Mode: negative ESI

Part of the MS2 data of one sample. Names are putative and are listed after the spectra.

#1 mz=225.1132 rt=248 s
(59.014 10.5) = C2H3O2-,(71.014 5.3) = C3H3O2-,(80.965 6.4),(95.050 5.2) = C6H7O-,(163.113 26.0) = C11H15O- loss of CH2O3,(181.123 100.0) = C11H17O2- loss of CO2,(202.079 24.1),(207.102 5.7) = C12H15O3- loss of H2O,(225.113 99.2) = C12H17O4- (precursor)
#2 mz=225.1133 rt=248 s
(163.113 12.3) = C11H15O- loss of CH2O3,(181.123 53.3) = C11H17O2- loss of CO2,(182.126 1.4),(202.079 8.6),(203.082 1.2),(207.103 3.4) = C12H15O3- loss of H2O,(225.113 100.0) = C12H17O4- (precursor)
#3 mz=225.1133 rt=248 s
(163.113 11.4) = C11H15O- loss of CH2O3,(181.123 52.6) = C11H17O2- loss of CO2,(202.079 19.6),(225.113 100.0) = C12H17O4- (precursor)
#4 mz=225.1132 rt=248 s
(80.965 1.4),(163.113 11.1) = C11H15O- loss of CH2O3,(181.123 51.6) = C11H17O2- loss of CO2,(202.079 10.8),(203.082 1.5),(207.103 3.1) = C12H15O3- loss of H2O,(225.113 100.0) = C12H17O4- (precursor)
#5 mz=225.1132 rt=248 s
(59.014 1.8),(163.113 11.3) = C11H15O- loss of CH2O3,(181.123 49.7) = C11H17O2- loss of CO2,(202.079 4.0),(207.102 2.9) = C12H15O3- loss of H2O,(225.113 100.0) = C12H17O4- (precursor)
#6 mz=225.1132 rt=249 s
(80.965 2.4),(163.113 10.4) = C11H15O- loss of CH2O3,(181.123 48.4) = C11H17O2- loss of CO2,(202.079 3.3),(207.103 3.0) = C12H15O3- loss of H2O,(225.113 100.0) = C12H17O4- (precursor)
#7 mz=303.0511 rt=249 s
(171.045 17.9) = C11H7O2-,(202.079 10.2),(227.035 9.2) = C13H7O4- loss of C2H4O3,(243.030 100.0) = C13H7O5- loss of C2H4O2,(271.025 33.9),(303.051 50.1) = C15H11O7- (precursor)
#8 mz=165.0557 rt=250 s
(119.050 22.5) = C8H7O- loss of CH2O2,(121.066 5.9) = C8H9O- loss of CO2,(137.061 20.3) = C8H9O2- loss of CO,(163.040 21.8),(165.056 100.0) = C9H9O3- (precursor)
#9 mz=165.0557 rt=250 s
(55.019 2.9) = C3H3O-,(93.071 3.1) = C7H9- loss of C2O3,(119.050 21.5) = C8H7O- loss of CH2O2,(121.066 6.1) = C8H9O- loss of CO2,(137.061 20.2) = C8H9O2- loss of CO,(163.040 20.4),(165.056 100.0) = C9H9O3- (precursor)
#10 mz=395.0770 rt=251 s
(202.079 12.8),(307.099 4.4),(308.069 7.3),(323.093 45.0) = C19H15O5- loss of C2O3,(351.087 94.3) = C20H15O6- loss of CO2,(380.054 7.1),(395.077 100.0) = C21H15O8- (precursor)
#11 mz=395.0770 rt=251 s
(202.079 6.1),(323.092 38.2) = C19H15O5- loss of C2O3,(351.087 82.2) = C20H15O6- loss of CO2,(395.077 100.0) = C21H15O8- (precursor)
#12 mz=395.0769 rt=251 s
(202.079 11.3),(323.092 42.7) = C19H15O5- loss of C2O3,(351.087 91.6) = C20H15O6- loss of CO2,(395.077 100.0) = C21H15O8- (precursor)
#13 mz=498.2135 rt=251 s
(69.035 7.8) = C4H5O-,(95.014 6.8) = C5H3O2-,(97.030 9.5) = C5H5O2-,(107.050 3.3),(109.030 6.3) = C6H5O2-,(121.030 25.0) = C7H5O2-,(123.009 65.3),(123.045 2.7),(124.017 40.6) = C6H4O3-•,(133.030 21.2) = C8H5O2-,(151.040 6.6) = C8H7O3-,(165.092 6.2) = C10H13O2-,(175.027 3.5),(191.071 3.4),(202.079 10.6),(209.082 100.0) = C11H13O4-,(219.054 10.4) = C11H9NO4-•,(220.062 12.3) = C11H10NO4-,(344.076 3.0),(413.148 2.6),(429.144 25.6) = C22H23NO8-•,(498.214 53.6) = C27H32NO8- (precursor)
#14 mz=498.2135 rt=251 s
(69.035 3.1),(95.014 8.0) = C5H3O2-,(97.030 4.0),(109.029 3.3),(121.030 21.7) = C7H5O2-,(123.009 100.0),(124.017 19.4) = C6H4O3-•,(133.030 9.2) = C8H5O2-,(175.028 5.4),(190.051 6.2) = C10H8NO3-,(202.051 4.0) = C11H8NO3-,(202.079 14.9),(209.082 35.8) = C11H13O4-,(219.054 4.3),(220.062 29.3) = C11H10NO4-,(341.090 8.6),(343.070 24.1) = C17H13NO7-•,(353.091 6.8),(412.140 26.7) = C22H22NO7- loss of C5H10O,(429.144 18.3),(498.214 21.4) = C27H32NO8- (precursor)
#15 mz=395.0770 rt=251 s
(109.029 7.7) = C6H5O2-,(137.024 4.8) = C7H5O3-,(157.066 5.4) = C11H9O-,(172.053 4.2),(173.061 8.2) = C11H9O2-,(185.061 5.3) = C12H9O2-,(201.055 4.4) = C12H9O3-,(202.079 20.7),(217.050 7.1) = C12H9O4-,(236.084 5.1),(277.087 4.8) = C18H13O3-,(293.045 4.6) = C17H9O5-,(307.098 5.2) = C19H15O4- loss of C2O4,(308.068 9.3),(311.056 4.6) = C17H11O6- loss of C4H4O2,(323.092 43.0) = C19H15O5- loss of C2O3,(351.087 100.0) = C20H15O6- loss of CO2,(380.053 6.4),(395.077 21.3) = C21H15O8- (precursor)
#16 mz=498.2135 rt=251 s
(97.030 2.2) = C5H5O2-,(121.030 4.4) = C7H5O2-,(123.009 10.0),(124.017 2.2),(133.030 4.9) = C8H5O2-,(151.040 1.5),(165.092 2.4) = C10H13O2-,(202.079 5.0),(209.082 52.3) = C11H13O4-,(219.054 5.3) = C11H9NO4-•,(220.062 2.9) = C11H10NO4-,(344.077 3.2) = C17H14NO7-,(412.143 1.1),(429.143 14.9) = C22H23NO8-•,(498.214 100.0) = C27H32NO8- (precursor)
#17 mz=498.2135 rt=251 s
(97.029 2.3) = C5H5O2-,(121.029 6.9) = C7H5O2-,(123.009 23.3),(133.030 4.8) = C8H5O2-,(165.092 2.5) = C10H13O2-,(202.079 6.8),(209.082 42.6) = C11H13O4-,(219.054 3.3),(220.061 11.2) = C11H10NO4-,(341.090 4.2),(343.070 11.9) = C17H13NO7-•,(344.078 2.9) = C17H14NO7-,(353.090 3.3),(410.161 6.6) = C23H24NO6- loss of C4H8O2,(412.140 22.2) = C22H22NO7- loss of C5H10O,(429.143 24.6) = C22H23NO8-•,(498.213 100.0) = C27H32NO8- (precursor)
#18 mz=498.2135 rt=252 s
(97.030 2.3) = C5H5O2-,(121.030 4.2) = C7H5O2-,(123.009 10.3),(124.017 2.5),(133.030 5.5) = C8H5O2-,(151.040 1.3),(165.092 2.8) = C10H13O2-,(202.079 3.8),(209.082 55.8) = C11H13O4-,(219.054 4.6),(220.062 2.8) = C11H10NO4-,(344.078 3.3) = C17H14NO7-,(413.148 1.4),(429.143 15.8) = C22H23NO8-•,(498.214 100.0) = C27H32NO8- (precursor)
#19 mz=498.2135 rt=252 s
(97.030 1.8),(121.030 6.2) = C7H5O2-,(123.009 15.7),(124.017 2.2),(133.029 4.4) = C8H5O2-,(151.040 1.2),(165.092 2.5) = C10H13O2-,(175.027 1.3),(191.071 1.0),(202.079 11.2),(203.082 1.9),(209.082 47.8) = C11H13O4-,(219.054 3.7),(220.061 7.4) = C11H10NO4-,(341.089 3.5),(343.069 5.6) = C17H13NO7-•,(344.078 3.1) = C17H14NO7-,(353.089 1.6),(410.160 5.0) = C23H24NO6- loss of C4H8O2,(411.133 1.3),(412.140 11.2) = C22H22NO7- loss of C5H10O,(413.147 1.8),(429.143 20.3) = C22H23NO8-•,(498.213 100.0) = C27H32NO8- (precursor)
#20 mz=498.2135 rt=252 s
(97.029 2.0) = C5H5O2-,(121.029 4.0) = C7H5O2-,(123.009 9.2),(124.017 2.2),(133.029 5.4) = C8H5O2-,(151.040 1.3),(165.092 2.5) = C10H13O2-,(202.079 3.9),(209.082 49.9) = C11H13O4-,(219.054 4.0),(220.062 2.2) = C11H10NO4-,(344.077 3.1) = C17H14NO7-,(429.143 13.9) = C22H23NO8-•,(498.213 100.0) = C27H32NO8- (precursor)
#21 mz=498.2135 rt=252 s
(69.035 1.3),(97.030 1.8),(121.030 7.6) = C7H5O2-,(123.009 16.7),(124.016 2.3),(133.030 5.2) = C8H5O2-,(151.040 0.9),(165.092 2.5) = C10H13O2-,(202.079 14.4),(203.082 1.7),(209.082 46.3) = C11H13O4-,(219.054 3.1),(220.062 8.0) = C11H10NO4-,(341.090 3.0),(343.070 7.7) = C17H13NO7-•,(344.078 3.0) = C17H14NO7-,(352.082 1.3),(353.090 2.9),(410.161 6.1) = C23H24NO6- loss of C4H8O2,(411.132 1.5),(412.140 15.5) = C22H22NO7- loss of C5H10O,(413.147 1.5),(429.143 20.5) = C22H23NO8-•,(498.214 100.0) = C27H32NO8- (precursor)
#22 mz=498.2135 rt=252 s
(121.030 25.2) = C7H5O2-,(123.009 59.5),(209.082 32.3) = C11H13O4-,(220.062 44.4) = C11H10NO4-,(341.091 31.2) = C18H15NO6-•,(343.070 39.6) = C17H13NO7-•,(410.161 54.0) = C23H24NO6- loss of C4H8O2,(412.141 71.1) = C22H22NO7- loss of C5H10O,(429.144 36.7) = C22H23NO8-•,(498.214 100.0) = C27H32NO8- (precursor)

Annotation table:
1 (225.1132): Likely formula C12H18O4 ([M-H]-, ion C12H17O4-). Confidence 0.95.
2 (225.1133): Likely formula C12H18O4 ([M-H]-, ion C12H17O4-).
3 (225.1133): Likely formula C12H18O4 ([M-H]-, ion C12H17O4-). Confidence 0.98.
4 (225.1132): Likely formula C12H18O4 ([M-H]-, ion C12H17O4-). Confidence 0.97.
5 (225.1132): Likely formula C12H18O4 ([M-H]-, ion C12H17O4-). Confidence 0.99.
6 (225.1132): Likely formula C12H18O4 ([M-H]-, ion C12H17O4-).
7 (303.0511): Composition C15H11O7-; not identified further. Confidence 0.99.
8 (165.0557): Composition C9H9O3-; not identified further.
9 (165.0557): Composition C9H9O3-; not identified further.
10 (395.0770): Likely formula C21H16O8 ([M-H]-, ion C21H15O8-). Confidence 0.98.
11 (395.0770): Likely formula C21H16O8 ([M-H]-, ion C21H15O8-). Confidence 0.98.
12 (395.0769): Likely formula C21H16O8 ([M-H]-, ion C21H15O8-).
13 (498.2135): Formula only (level 4): ion C27H32NO8-; adduct uncertain.
14 (498.2135): Ion formula probably C27H32NO8-.
15 (395.0770): Likely formula C21H16O8 ([M-H]-, ion C21H15O8-). Confidence 0.95.
16 (498.2135): Level 4: C27H32NO8-.
17 (498.2135): The ion is best explained as C27H32NO8-.
18 (498.2135): The ion is best explained as C27H32NO8-.
19 (498.2135): Level 4: C27H32NO8-.
20 (498.2135): Precursor ion composition C27H32NO8-; no structure assigned.
21 (498.2135): The ion is best explained as C27H32NO8-.
22 (498.2135): Ion formula probably C27H32NO8-.
